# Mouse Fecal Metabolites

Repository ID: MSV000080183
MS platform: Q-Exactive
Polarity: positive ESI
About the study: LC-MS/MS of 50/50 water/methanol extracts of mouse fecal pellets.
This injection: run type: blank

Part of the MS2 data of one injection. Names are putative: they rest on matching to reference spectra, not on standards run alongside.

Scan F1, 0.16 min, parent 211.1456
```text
69.0706 | 4,
70.0653 | 29 C4H8N+,
81.0705 | 3,
86.0965 | 57 C5H12N+,
88.0720 | 3,
88.0767 | 14,
95.0860 | 3,
98.0610 | 14 C5H8NO+,
105.0700 | 4,
107.0864 | 3,
109.1019 | 3,
125.0721 | 3,
138.1291 | 4 C9H16N+ (C2H3NO2 lost),
147.1192 | 4,
155.1553 | 4 C9H19N2+ (C2O2 lost),
183.1520 | 10,
188.9270 | 3,
193.9317 | 6,
194.1208 | 3,
195.0797 | 11,
205.9298 | 3,
211.1445 | 100 C11H19N2O2+ (precursor)
```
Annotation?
C11H18N2O2, [M+H]+: Cyclo(proline-leucine) or an isomer (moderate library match). CC(C)CC1N=C(O)C2CCCN2C1=O

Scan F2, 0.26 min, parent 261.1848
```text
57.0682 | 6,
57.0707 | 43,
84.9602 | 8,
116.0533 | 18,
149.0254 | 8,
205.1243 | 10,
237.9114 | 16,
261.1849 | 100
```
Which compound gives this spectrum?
No confident match or formula.

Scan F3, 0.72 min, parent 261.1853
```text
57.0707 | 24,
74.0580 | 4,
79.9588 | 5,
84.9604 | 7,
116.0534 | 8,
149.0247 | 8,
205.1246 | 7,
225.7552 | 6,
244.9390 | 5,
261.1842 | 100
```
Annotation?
Unknown.

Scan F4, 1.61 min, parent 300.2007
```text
56.9240 | 5,
86.0973 | 7,
88.0397 | 6,
89.0597 | 100 C4H9O2+ (piece *CCOCCO),
131.0874 | 9,
133.0859 | 61 C6H13O3+ (piece *CCOCCOCCO),
145.1028 | 7,
159.1190 | 8,
177.1142 | 15,
183.1191 | 8,
283.1733 | 67 C12H27O7+ (NH3 lost),
283.2444 | 11,
284.1793 | 10
```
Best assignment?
Hexaethylene glycol, OCCOCCOCCOCCOCCOCCO; C12H26O7, [M+NH4]+. No standard was run.
Chance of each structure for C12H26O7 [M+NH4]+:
  Hexaethylene glycol, OCCOCCOCCOCCOCCOCCO: 0.91
  not listed: 0.09

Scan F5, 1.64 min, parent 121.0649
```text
56.9652 | 22,
70.0128 | 10,
79.0180 | 100 C5H3O+ (C3H6 lost),
88.0231 | 74,
95.0492 | 2,
97.0284 | 5,
103.0540 | 1,
105.0698 | 2,
116.9662 | 3
```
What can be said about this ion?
Composition C8H9O+; not identified further.

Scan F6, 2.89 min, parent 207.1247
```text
73.0653 | 5 C4H9O+,
83.0612 | 21 C4H7N2+,
84.9597 | 50,
101.0603 | 12,
102.9711 | 5,
120.0819 | 4,
120.9821 | 4,
124.0872 | 23 C6H10N3+ (C4H5NO lost),
125.9874 | 6,
143.9986 | 19,
148.0870 | 39 C8H10N3+ (C2H5NO lost),
149.0598 | 43,
150.0675 | 7 C7H8N3O+ (C3H7N lost),
165.1135 | 100 C8H13N4+ (C2H2O lost),
166.0975 | 32 C8H12N3O+ (C2H3N lost),
166.1189 | 7,
167.9789 | 4,
184.9707 | 9,
185.9292 | 6,
190.0876 | 10,
203.9412 | 6,
207.1242 | 29 C10H15N4O+ (precursor)
```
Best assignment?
Composition C10H15N4O+; not identified further.

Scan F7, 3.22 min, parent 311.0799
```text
57.0706 | 3,
68.9532 | 3,
71.0272 | 3,
71.0861 | 5,
82.1005 | 3,
92.0504 | 15 C6H6N+,
101.0607 | 6,
108.0445 | 27 C6H6NO+,
121.0295 | 6,
148.1355 | 4,
156.0113 | 54 C6H6NO2S+,
156.0767 | 76 C6H10N3O2+,
157.0817 | 4,
167.0364 | 5,
184.8482 | 4,
218.0262 | 7 C11H8NO2S+ (CH7N3O2 lost),
245.1068 | 17,
248.9026 | 6,
266.9133 | 7,
274.0965 | 4,
311.0800 | 100 C12H15N4O4S+ (precursor)
```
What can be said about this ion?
[M+H]+ of C12H14N4O4S. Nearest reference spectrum Sulfadimethoxine, COc1cc(NS(=O)(=O)c2ccc(N)cc2)nc(OC)n1; the fit is partial, so an isomer is as likely. Ambiguous: Sulfadoxine (COc1ncnc(NS(=O)(=O)c2ccc(N)cc2)c1OC) fits too. Class: Benzenoids / Benzene and substituted derivatives.

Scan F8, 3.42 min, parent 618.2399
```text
55.0415 | 4,
59.0861 | 5 C4H11+,
60.9471 | 5,
68.9063 | 5,
86.0970 | 9 C5H12N+,
136.9025 | 6,
148.0043 | 100,
184.0780 | 7,
350.1325 | 7,
395.2616 | 38,
484.2582 | 23,
520.2820 | 10
```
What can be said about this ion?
C26H45NNaO10S2+; most likely C26H45NO10S2 as [M+Na]+. No structure assigned. Likely class: Steroids and steroid derivatives.
Chance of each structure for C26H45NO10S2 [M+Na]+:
  3-Sulfocholyltaurine, CC(CCC(=O)NCCS(=O)(=O)O)C1CCC2C3C(O)CC4CC(OS(=O)(=O)O)CCC4(C)C3CC(O)C12C: 0.09
  CC(CCC(=O)NCCS(=O)(=O)O)C1CCC2C3C(OS(=O)(=O)O)C(O)C4CC(O)CCC4(C)C3CCC12C: 0.05
  CC(CCC(=O)NCCS(=O)(=O)O)C1CCC2C3C(OS(=O)(=O)O)CC4CC(O)CCC4(C)C3CC(O)C12C: 0.03
  not listed: 0.83

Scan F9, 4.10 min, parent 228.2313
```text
55.0549 | 3 C4H7+,
57.0705 | 3 C4H9+,
67.0550 | 7 C5H7+,
69.0706 | 3 C5H9+,
81.0708 | 8 C6H9+,
83.0864 | 8 C6H11+,
86.0973 | 3 C5H12N+,
91.0546 | 2,
95.0855 | 17 C7H11+,
97.1019 | 3 C7H13+,
107.0863 | 3 C8H11+,
109.1014 | 13 C8H13+,
116.0715 | 2,
133.1030 | 2,
147.1190 | 9,
148.0881 | 3,
163.9421 | 7,
175.1507 | 8,
181.0990 | 4,
181.9520 | 3,
193.1628 | 2,
228.2321 | 100 C14H30NO+ (precursor)
```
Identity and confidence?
C14H30NO+; most likely C14H29NO as [M+H]+. No structure assigned.
Chance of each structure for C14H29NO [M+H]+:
  2-aminotetradec-3-en-1-ol, CCCCCCCCCCC=CC(N)CO: 0.26
  not listed: 0.74

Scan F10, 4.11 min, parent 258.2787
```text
55.0550 | 5 C4H7+,
58.0741 | 2,
69.0706 | 16 C5H9+,
83.0864 | 12 C6H11+,
97.1020 | 13 C7H13+,
223.0661 | 5,
240.2684 | 100 C16H34N+ (H2O lost),
241.2760 | 15,
258.2790 | 34 C16H36NO+ (precursor)
```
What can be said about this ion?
C16H36NO+; most likely C16H35NO as [M+H]+. No structure assigned.
Chance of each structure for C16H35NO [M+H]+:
  1-aminohexadecan-2-ol, CCCCCCCCCCCCCCC(O)CN: 0.22
  CCCCCCCCCCCCC(O)CCCN (in silico): 0.03
  not listed: 0.75

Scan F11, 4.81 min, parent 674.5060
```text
57.0339 | 8 C3H5O+,
59.0495 | 100 C3H7O+,
60.0532 | 3,
86.0971 | 1,
99.0810 | 1,
115.0695 | 1,
115.0755 | 5 C6H11O2+,
117.0911 | 37 C6H13O2+,
118.0955 | 1,
175.1328 | 10 C9H19O3+,
233.1773 | 3,
447.3558 | 3
```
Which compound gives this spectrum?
PPG (11), CC(O)COC(C)COC(C)COC(C)COC(C)COC(C)COC(C)COC(C)COC(C)COC(C)COC(C)CO; C33H68O12, [M+NH4]+. No standard was run. Likely class: Organooxygen compounds.
Chance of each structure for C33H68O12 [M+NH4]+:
  PPG (11), CC(O)COC(C)COC(C)COC(C)COC(C)COC(C)COC(C)COC(C)COC(C)COC(C)COC(C)CO: 0.94
  not listed: 0.06

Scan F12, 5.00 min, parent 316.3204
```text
57.0703 | 8 C4H9+,
60.0452 | 1,
70.0660 | 6,
71.0863 | 4 C5H11+,
83.0862 | 1 C6H11+,
85.1017 | 2 C6H13+,
88.0756 | 15,
95.0864 | 2 C7H11+,
106.0863 | 30,
109.1024 | 1 C8H13+,
139.9315 | 1,
231.2885 | 1,
316.3203 | 100 C19H42NO2+ (precursor)
```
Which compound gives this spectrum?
Composition C19H42NO2+; not identified further.

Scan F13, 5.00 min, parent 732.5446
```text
57.0339 | 8 C3H5O+,
59.0495 | 100 C3H7O+,
60.0533 | 2,
86.0970 | 1,
99.0812 | 1,
115.0756 | 4 C6H11O2+,
117.0911 | 33 C6H13O2+,
118.0956 | 3,
175.1327 | 12 C9H19O3+,
184.0763 | 4,
233.1779 | 3,
447.3541 | 4
```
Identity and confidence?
PPG (12), CC(O)COC(C)COC(C)COC(C)COC(C)COC(C)COC(C)COC(C)COC(C)COC(C)COC(C)COC(C)CO; C36H74O13, [M+NH4]+. No standard was run. Likely class: Organooxygen compounds.
Chance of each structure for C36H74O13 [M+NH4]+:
  PPG (12), CC(O)COC(C)COC(C)COC(C)COC(C)COC(C)COC(C)COC(C)COC(C)COC(C)COC(C)COC(C)CO: 0.95
  not listed: 0.05

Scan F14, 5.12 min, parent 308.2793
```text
57.0703 | 50 C4H9+,
59.0500 | 11 C3H7O+,
60.0450 | 5,
71.0858 | 66 C5H11+,
83.0863 | 8 C6H11+,
85.1013 | 67 C6H13+,
89.0598 | 72,
90.0633 | 5,
95.0862 | 5 C7H11+,
112.0407 | 4,
121.0286 | 28,
130.0514 | 6,
133.0860 | 24,
151.0406 | 5,
151.0966 | 100 C6H15O4+,
167.0362 | 19,
196.0633 | 5,
197.0474 | 13,
232.0837 | 5,
274.0919 | 25,
291.2573 | 17,
292.2604 | 6
```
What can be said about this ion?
C16H38NO4+; most likely C16H34O4 as [M+NH4]+. No structure assigned. Likely class: Organooxygen compounds.
Chance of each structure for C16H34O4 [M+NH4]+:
  2-[2-(2-decoxyethoxy)ethoxy]ethanol, CCCCCCCCCCOCCOCCOCCO: 0.49
  2-[2-[2-(8-methylnonoxy)ethoxy]ethoxy]ethanol, CC(C)CCCCCCCOCCOCCOCCO: 0.14
  2-[2-[2-(3-methylnonoxy)ethoxy]ethoxy]ethanol, CCCCCCC(C)CCOCCOCCOCCO: 0.06
  2-[2-[2-(7-methylnonoxy)ethoxy]ethoxy]ethanol, CCC(C)CCCCCCOCCOCCOCCO: 0.04
  not listed: 0.27

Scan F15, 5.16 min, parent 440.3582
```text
57.0704 | 32 C4H9+,
59.0500 | 14 C3H7O+,
71.0858 | 37 C5H11+,
73.0655 | 3,
83.0863 | 13 C6H11+,
85.1012 | 46 C6H13+,
87.0441 | 51 C4H7O2+,
89.0598 | 100 C4H9O2+,
99.1174 | 5 C7H15+,
107.0705 | 4,
113.0009 | 3,
133.0861 | 60 C6H13O3+,
164.1917 | 3,
169.0145 | 4,
169.0282 | 15,
177.1149 | 19,
229.2193 | 5,
283.1798 | 16,
331.8336 | 3,
340.1209 | 4,
423.3376 | 16,
424.3417 | 7
```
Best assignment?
C22H50NO7+; most likely C22H46O7 as [M+NH4]+. No structure assigned.
Chance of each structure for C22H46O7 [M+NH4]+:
  CCCCCCCCCCOCCOCCOCCOCCOCCOCCO: 0.44
  CC(C)CCCCCCCOCCOCCOCCOCCOCCOCCO: 0.07
  not listed: 0.49

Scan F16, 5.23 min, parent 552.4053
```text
60.0816 | 6 C3H10N+,
86.0965 | 19 C5H12N+,
104.1070 | 79 C5H14NO+,
105.1052 | 1,
105.1115 | 4,
125.0001 | 6 C2H6O4P+,
184.0736 | 100 C5H15NO4P+,
185.0771 | 7,
258.1151 | 1,
369.3377 | 1,
534.4012 | 4,
535.4029 | 2,
552.4048 | 10 C28H59NO7P+ (precursor)
```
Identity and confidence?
Fragments are those of a lysophosphatidylcholine. Mass fits LPC 20:0, C28H58NO7P, as [M+H]+. Branching and the place of the chain on the backbone are not determined.

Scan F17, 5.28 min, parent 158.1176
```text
55.9349 | 9,
56.0499 | 23 C3H6N+,
57.0707 | 5 C4H9+,
69.0702 | 14 C5H9+ (C3H7NO2 lost),
70.0654 | 8 C4H8N+ (C4H8O2 lost),
72.9380 | 7,
86.0965 | 39 C5H12N+ (C3H4O2 lost),
102.0551 | 19 C4H8NO2+ (C4H8 lost),
112.0761 | 8 C6H10NO+ (C2H6O lost),
112.1122 | 100 C7H14N+ (CH2O2 lost),
113.1155 | 9,
113.9639 | 13,
115.9794 | 13,
117.9594 | 13,
128.9508 | 12,
130.1227 | 8 C7H16NO+ (CO lost),
131.9745 | 68,
135.9473 | 7,
146.9616 | 7,
149.9849 | 36,
153.9579 | 5,
158.1175 | 17 C8H16NO2+ (precursor)
```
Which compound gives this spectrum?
Composition C8H16NO2+; not identified further.

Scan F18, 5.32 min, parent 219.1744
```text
52.9264 | 1,
53.9464 | 1,
57.0703 | 18 C4H9+,
69.0704 | 1 C5H9+,
81.0707 | 3 C6H9+,
90.0555 | 1,
113.9649 | 2,
119.0862 | 1 C9H11+,
121.1024 | 1 C9H13+ (C6H10O lost),
131.9757 | 1,
135.0821 | 2,
135.1176 | 1 C10H15+ (C5H8O lost),
151.0767 | 1,
161.0966 | 2 C11H13O+ (C4H10 lost),
161.1340 | 1 C12H17+ (C3H6O lost),
163.0762 | 1,
163.1116 | 8 C11H15O+ (C4H8 lost),
164.1170 | 1,
179.1084 | 1,
203.1434 | 5 C14H19O+ (CH4 lost),
204.1496 | 1,
219.1744 | 100 C15H23O+ (precursor)
```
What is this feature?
Composition C15H23O+; not identified further.
Chance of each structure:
  C=C1C=C(C(C)(C)C)C(=O)C(C(C)(C)C)=C1 as [M+H]+: 0.16
  3,5-Di-tert-butyl-4-hydroxybenzyl alcohol, CC(C)(C)c1cc(CO)cc(C(C)(C)C)c1O as [M+H-H2O]+: 0.11
  3,5-Di-tert-butylbenzaldehyde, CC(C)(C)c1cc(C=O)cc(C(C)(C)C)c1 as [M+H]+: 0.09
  not listed: 0.64

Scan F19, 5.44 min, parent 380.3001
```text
57.0703 | 61 C4H9+,
58.0742 | 4,
59.0499 | 7 C3H7O+,
59.0612 | 5,
71.0864 | 61 C5H11+,
72.0895 | 4,
73.0286 | 91 C3H5O2+,
83.0861 | 6 C6H11+,
85.1013 | 54 C6H13+,
86.1056 | 4,
87.0441 | 71 C4H7O2+,
89.0597 | 100 C4H9O2+,
99.1176 | 6 C7H15+,
107.0714 | 8 C4H11O3+,
133.0878 | 62,
135.1801 | 5,
143.0331 | 6 C6H7O4+,
151.0981 | 8,
177.1142 | 19,
195.1230 | 72 C8H19O5+,
335.2852 | 53,
336.2865 | 8
```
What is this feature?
Composition C19H42NO6+; not identified further. Likely class: Carboxylic acids and derivatives.

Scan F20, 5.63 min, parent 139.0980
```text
56.0499 | 12 C3H6N+ (C3H5N3 lost),
57.0452 | 6 C2H5N2+ (C4H6N2 lost),
57.9352 | 9,
58.0292 | 10,
58.0656 | 5 C3H8N+ (C3H3N3 lost),
70.0654 | 6 C4H8N+ (C2H3N3 lost),
72.9373 | 7,
81.0449 | 6 C4H5N2+ (C2H6N2 lost),
82.0652 | 6 C5H8N+ (CH3N3 lost),
95.0604 | 8 C5H7N2+ (CH4N2 lost),
97.0761 | 17 C5H9N2+ (CH2N2 lost),
98.0713 | 100 C4H8N3+ (C2H3N lost),
99.0553 | 18,
99.0917 | 7 C5H11N2+ (CN2 lost),
111.0554 | 7,
111.9684 | 9,
113.9638 | 13,
116.9720 | 61,
122.0714 | 53 C6H8N3+ (NH3 lost),
123.0917 | 6,
131.9744 | 7,
139.0980 | 12 C6H11N4+ (precursor)
```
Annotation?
Composition C6H11N4+; not identified further.
